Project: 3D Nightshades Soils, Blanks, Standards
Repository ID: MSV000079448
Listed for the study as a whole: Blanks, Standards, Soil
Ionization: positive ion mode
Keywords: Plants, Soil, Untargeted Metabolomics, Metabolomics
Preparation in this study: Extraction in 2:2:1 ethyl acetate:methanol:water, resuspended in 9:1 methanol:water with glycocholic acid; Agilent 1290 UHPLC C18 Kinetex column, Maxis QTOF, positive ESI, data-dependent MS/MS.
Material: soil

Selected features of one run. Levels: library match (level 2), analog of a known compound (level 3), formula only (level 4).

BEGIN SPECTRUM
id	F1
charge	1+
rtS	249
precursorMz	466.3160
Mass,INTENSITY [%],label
145.103,4,
147.116,4,
158.082,11,C7H12NO3+ from *C(C)CCC(=O)NCC(=O)O
159.117,4,C12H15+
185.134,4,C14H17+
199.149,11,C15H19+
209.134,13,C16H17+
210.135,4,
211.147,7,C16H19+
213.164,13,C16H21+
223.148,3,C17H19+
225.164,5,C17H21+
227.143,20,C16H19O+
227.179,6,C17H23+
228.147,3,
229.159,3,C16H21O+
241.195,5,C18H25+
243.174,4,C17H23O+
295.240,4,
318.207,3,
319.242,24,C24H31+ (C2H13NO6 lost)
320.246,6,
337.253,56,C24H33O+ (C2H11NO5 lost)
338.255,12,
412.284,100,C26H38NO3+ (3 H2O lost)
413.287,24,
414.289,4,
430.294,10,C26H40NO4+ (2 H2O lost)
END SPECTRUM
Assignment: [M+H]+ of glycocholic acid (C26H43NO6); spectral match. CC(CCC(=O)NCC(=O)O)C1CCC2C3C(O)CC4CC(O)CCC4(C)C3CC(O)C12C

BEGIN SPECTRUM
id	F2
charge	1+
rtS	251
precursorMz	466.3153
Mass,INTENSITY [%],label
158.081,9,C7H12NO3+
159.117,6,C12H15+
185.131,5,C14H17+
198.110,8,C10H16NO3+
199.149,10,C15H19+
209.133,22,C16H17+
211.145,8,
213.164,14,C16H21+
225.163,7,C17H21+
227.144,23,C16H19O+
227.178,13,C17H23+
229.159,6,C16H21O+
237.167,5,
239.179,6,C18H23+
241.159,5,C17H21O+
241.196,8,C18H25+
243.174,5,C17H23O+
293.228,8,
295.204,6,
295.238,5,
304.192,5,
319.241,38,C24H31+ (C2H13NO6 lost)
320.243,8,
337.252,60,C24H33O+ (C2H11NO5 lost)
338.255,22,
412.283,100,C26H38NO3+ (3 H2O lost)
413.288,36,
430.295,13,C26H40NO4+ (2 H2O lost)
END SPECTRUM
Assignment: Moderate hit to glycocholic acid, CC(CCC(=O)NCC(=O)O)C1CCC2C3C(O)CC4CC(O)CCC4(C)C3CC(O)C12C; C26H43NO6 as [M+H]+. The formula is firmer than the structure.

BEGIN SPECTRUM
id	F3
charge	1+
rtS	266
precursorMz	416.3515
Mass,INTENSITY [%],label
114.093,2,
124.115,2,
147.118,2,
161.133,4,C12H17+
255.211,6,C19H27+ (C8H19NO2 lost)
256.214,2,
273.222,19,C19H29O+ (C8H17NO lost)
274.226,3,
398.341,9,C27H44NO+ (H2O lost)
399.347,3,
400.345,2,
416.351,100,precursor
END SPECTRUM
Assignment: Tentative: Tomatidine (C27H45NO2, [M+H]+), CC1CCC2(NC1)OC1CC3C4CCC5CC(O)CCC5(C)C4CCC3(C)C1C2C, or a close isomer.

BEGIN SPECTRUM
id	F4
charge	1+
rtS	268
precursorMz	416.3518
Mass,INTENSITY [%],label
161.133,8,C12H17+
255.212,8,C19H27+ (C8H19NO2 lost)
273.223,24,C19H29O+ (C8H17NO lost)
274.224,5,
398.340,12,C27H44NO+ (H2O lost)
416.351,100,precursor
END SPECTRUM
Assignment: Tomatidine, CC1CCC2(NC1)OC1CC3C4CCC5CC(O)CCC5(C)C4CCC3(C)C1C2C or a close isomer (C27H45NO2, [M+H]+).
Ranked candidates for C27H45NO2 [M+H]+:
0.45 Tomatidine, CC1CCC2(NC1)OC1CC3C4CCC5CC(O)CCC5(C)C4CCC3(C)C1C2C
0.55 none of these

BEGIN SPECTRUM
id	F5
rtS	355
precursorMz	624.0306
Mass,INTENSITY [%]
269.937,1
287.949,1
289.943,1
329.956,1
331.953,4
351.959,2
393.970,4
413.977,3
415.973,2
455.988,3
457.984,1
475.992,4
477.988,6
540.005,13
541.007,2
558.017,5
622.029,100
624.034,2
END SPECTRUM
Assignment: No annotation.

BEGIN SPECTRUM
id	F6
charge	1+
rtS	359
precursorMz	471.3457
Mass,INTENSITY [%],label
175.148,11,C13H19+
189.163,8,C14H21+
191.180,7,C14H23+
217.157,6,C15H21O+
235.169,6,C15H23O2+
271.202,5,
317.211,6,C20H29O3+ (C10H18O lost)
425.339,13,C29H45O2+ (CH2O2 lost)
471.346,100,precursor
END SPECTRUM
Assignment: C30H47O4+; most likely C30H46O4 as [M+H]+. No structure assigned.
Ranked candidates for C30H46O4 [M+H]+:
0.32 enoxolone, CC1(C(=O)O)CCC2(C)CCC3(C)C(=CC(=O)C4C5(C)CCC(O)C(C)(C)C5CCC43C)C2C1
0.08 Obtusilin, CC1CCC2(C(=O)O)CCC3(C)C(=CC(=O)C4C5(C)CCC(O)C(C)(C)C5CCC43C)C2C1C
0.05 CC1(C(=O)O)CCC2(C)CCC3(C)C(C(=O)C=C4C5(C)CCC(O)C(C)(C)C5CCC43C)C2C1
0.04 CC1(C)CCC2(C(=O)O)CCC3(C)C(=CC(=O)C4C5(C)CCC(O)C(C)(C)C5CCC43C)C2C1
0.51 none of these

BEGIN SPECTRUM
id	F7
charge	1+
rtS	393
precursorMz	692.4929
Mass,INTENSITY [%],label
121.066,24,C8H9O+
133.087,98,C6H13O3+
134.092,12,
135.082,14,
147.082,37,C10H11O+
149.097,14,C10H13O+
165.092,36,C10H13O2+
175.097,13,C8H15O4+
177.113,62,C8H17O4+
191.109,9,
191.144,35,C13H19O+
205.159,25,C14H21O+
209.120,24,
211.131,9,C12H19O3+
217.160,19,C15H21O+
219.176,14,C15H23O+
221.140,18,
235.168,100,C15H23O2+
236.173,17,
261.222,14,C18H29O+
279.195,10,C17H27O3+
305.247,33,C20H33O2+
306.252,9,
605.387,20,C31H57O11+ (C5H13N lost)
606.391,14,C30H56NO11+ (C6H14 lost)
675.465,13,C36H67O11+ (NH3 lost)
676.471,10,
692.493,16,precursor
END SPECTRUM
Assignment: Composition C36H70NO11+; not identified further.

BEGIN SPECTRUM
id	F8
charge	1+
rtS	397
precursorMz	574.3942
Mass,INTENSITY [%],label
103.040,100,C4H7O3+
121.066,59,C8H9O+
131.071,43,C6H11O3+
133.087,28,C6H13O3+
135.082,32,C9H11O+
147.069,23,
163.097,20,C7H15O4+
165.092,82,C10H13O2+
175.097,67,C8H15O4+
177.110,16,C8H17O4+
179.108,29,C11H15O2+
191.092,24,C8H15O5+
191.144,49,C13H19O+
207.123,20,C9H19O5+
209.117,45,C12H17O3+
235.120,26,
235.170,79,C15H23O2+
265.146,18,
279.196,24,C17H27O3+
285.169,51,C15H25O5+
305.247,14,C20H33O2+
371.207,17,C19H31O7+
417.212,70,C20H33O9+ (C10H23N lost)
418.216,31,
441.282,13,C24H41O7+ (C6H15NO2 lost)
487.290,63,C25H43O9+ (C5H13N lost)
488.292,22,
574.392,21,precursor
END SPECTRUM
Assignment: Composition C30H56NO9+; not identified further.

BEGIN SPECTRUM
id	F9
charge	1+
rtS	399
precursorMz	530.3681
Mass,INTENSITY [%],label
103.041,86,
121.066,46,C8H9O+
131.071,43,C6H11O3+
133.087,32,
135.082,39,C9H11O+
147.065,32,C6H11O4+
165.092,60,C10H13O2+
175.097,27,C8H15O4+
177.093,22,C11H13O2+
179.107,49,C11H15O2+
191.091,24,C8H15O5+
191.145,25,
203.147,18,
209.118,25,C12H17O3+
219.174,15,C15H23O+
221.119,22,C13H17O3+
235.118,19,C10H19O6+
235.170,62,C15H23O2+
241.144,100,C13H21O4+
247.170,17,C16H23O2+
271.156,20,
309.171,22,
327.182,15,C17H27O6+
373.186,95,C18H29O8+ (C10H23N lost)
374.188,17,
443.262,53,C23H39O8+ (C5H13N lost)
444.267,16,
530.370,21,precursor
END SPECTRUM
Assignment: Composition C28H52NO8+; not identified further.

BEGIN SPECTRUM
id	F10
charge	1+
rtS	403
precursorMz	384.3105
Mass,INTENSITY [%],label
121.066,37,C8H9O+
133.086,21,
139.075,5,C8H11O2+
165.091,57,C10H13O2+
166.095,7,
183.105,5,
227.128,100,C12H19O4+ (C10H23N lost)
228.130,12,
297.204,5,C17H29O4+ (C5H13N lost)
END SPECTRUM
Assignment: C22H42NO4+; most likely C22H38O4 as [M+NH4]+. No structure assigned.

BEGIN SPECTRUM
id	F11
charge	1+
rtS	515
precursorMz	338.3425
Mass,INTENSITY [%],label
95.086,13,C7H11+
97.103,17,
100.077,19,
107.087,25,C8H11+
109.103,20,
111.081,21,C7H11O+
111.118,19,C8H15+
114.092,24,C6H12NO+
121.102,33,C9H13+
125.097,17,C8H13O+
128.109,19,C7H14NO+
135.117,49,C10H15+
139.113,22,C9H15O+ (C13H29N lost)
142.125,18,
149.133,25,C11H17+ (C11H27NO lost)
153.127,17,C10H17O+ (C12H27N lost)
156.139,14,C9H18NO+ (C13H26 lost)
163.149,24,C12H19+ (C10H25NO lost)
177.167,27,
184.168,17,C11H22NO+ (C11H22 lost)
198.186,13,C12H24NO+ (C10H20 lost)
212.202,16,C13H26NO+ (C9H18 lost)
256.264,22,C16H34NO+ (C6H10 lost)
282.276,18,C18H36NO+ (C4H8 lost)
303.305,40,C22H39+ (H2O + NH3 lost)
321.315,39,C22H41O+ (NH3 lost)
322.317,23,
338.341,100,precursor
END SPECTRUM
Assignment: Lipid FA 22:1 amide (C22H43NO, [M+H]+); chains and positions are not fixed.

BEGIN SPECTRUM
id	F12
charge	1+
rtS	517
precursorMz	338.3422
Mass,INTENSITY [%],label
97.104,13,
100.075,14,C5H10NO+
107.087,14,
109.104,13,
111.081,13,C7H11O+
111.120,13,
114.092,24,C6H12NO+
121.102,37,C9H13+
123.119,10,
125.097,11,C8H13O+
128.108,25,C7H14NO+
135.118,27,C10H15+
139.113,14,C9H15O+ (C13H29N lost)
142.123,16,C8H16NO+ (C14H28 lost)
149.134,21,C11H17+ (C11H27NO lost)
153.129,11,
156.139,14,C9H18NO+ (C13H26 lost)
163.148,22,C12H19+ (C10H25NO lost)
167.143,10,C11H19O+ (C11H25N lost)
198.186,14,C12H24NO+ (C10H20 lost)
240.235,11,
256.264,11,C16H34NO+ (C6H10 lost)
282.278,10,C18H36NO+ (C4H8 lost)
296.331,15,C20H42N+ (C2H2O lost)
303.306,28,C22H39+ (H2O + NH3 lost)
304.309,13,
321.314,38,C22H41O+ (NH3 lost)
338.341,100,precursor
END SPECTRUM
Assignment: Lipid FA 22:1 amide (C22H43NO, [M+H]+); chains and positions are not fixed.
